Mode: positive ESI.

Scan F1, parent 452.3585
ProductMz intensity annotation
89.0599 22 C4H9O2+
97.0649 5 C6H9O+
99.0442 5 C5H7O2+
117.0547 100 C5H9O3+
133.0860 23 C6H13O3+
161.0811 8 C7H13O4+
195.1228 9 C8H19O5+
267.1442 38 C11H23O7+
Identity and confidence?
Ion C23H50NO7+, likely [M+NH4]+ of C23H46O7; structure open. Confidence 0.95. RT 659 s.
Candidates for C23H46O7 [M+NH4]+, with the chance of each: CCCCCCCCCCCCOCCOCCOCCOCCOCC(=O)OC (18%); none of these (82%)

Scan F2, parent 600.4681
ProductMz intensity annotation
85.1013 16 C6H13+
87.0439 8 C4H7O2+
89.0598 100 C4H9O2+
97.1012 5 C7H13+
117.0914 8 C6H13O2+
133.0860 58 C6H13O3+
177.1123 17 C8H17O4+
257.2475 9 C16H33O2+
301.2739 6 C18H37O3+
583.4407 9 C30H63O10+ loss of NH3
What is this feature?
Ion C30H66NO10+, likely [M+NH4]+ of C30H62O10; structure open. Confidence 0.96. RT 652 s.
Candidates for C30H62O10 [M+NH4]+, with the chance of each: CCCCCCCCCCOCC(C)OCC(C)OCCOCCOCCOCCOCCOCCOCCO (51%); Polidocanol, CCCCCCCCCCCCOCCOCCOCCOCCOCCOCCOCCOCCOCCO (3%); none of these (46%)

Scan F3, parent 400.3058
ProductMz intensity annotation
83.0858 6 C6H11+
89.0598 44
93.0698 10 C7H9+
95.0856 7 C7H11+
109.1013 11 C8H13+
121.0648 54 C8H9O+
121.1014 7 C9H13+
123.0805 8
123.1168 7 C9H15+
133.0861 23
147.0804 8 C10H11O+
165.0910 36 C10H13O2+
177.1122 8
209.1172 14 C12H17O3+
233.1901 8
271.1541 100 C14H23O5+
277.2156 11
283.2634 43 C18H35O2+
311.2946 17 C20H39O2+ loss of C2H3NO3
320.2561 9
359.1462 51
383.2786 16 C22H39O5+ loss of NH3
Which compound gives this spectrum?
Ion C22H42NO5+, likely [M+NH4]+ of C22H38O5; structure open. Confidence 0.99. RT 633 s.
Candidates for C22H38O5 [M+NH4]+, with the chance of each: Triton X-45(n=4), CC(C)(C)CC(C)(C)c1ccc(OCCOCCOCCOCCO)cc1 (10%); none of these (90%)

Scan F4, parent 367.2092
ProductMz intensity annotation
95.0855 5 C7H11+
109.1013 9 C8H13+
113.0598 10 C6H9O2+
121.0625 8 C6H10NaO+
121.1011 6 C9H13+
123.0416 30 C5H8NaO2+
123.0805 5
123.1169 4 C9H15+
125.0209 4 C4H6NaO3+
137.0573 20 C6H10NaO2+
137.0962 10 C9H13O+
179.0679 14 C8H12NaO3+
193.0835 6 C9H14NaO3+
195.0991 4 C9H16NaO3+
235.1310 4 C12H20NaO3+
237.1098 30 C11H18NaO4+
293.1352 5
303.2688 5
309.1668 4 C15H26NaO5+ loss of C3H6O
331.2630 15
349.2729 8
367.2106 100 precursor
What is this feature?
Ion C18H32NaO6+, likely [M+Na]+ of C18H32O6; structure open. Confidence 0.94. RT 632 s.

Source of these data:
Source given for the study: environmental samples
Mass spectrometer: Q Exactive
Sample metadata: setting: dark incubation experiment; extract: PPL solid-phase extraction, methanol eluate; material: seawater dissolved organic matter extract
Data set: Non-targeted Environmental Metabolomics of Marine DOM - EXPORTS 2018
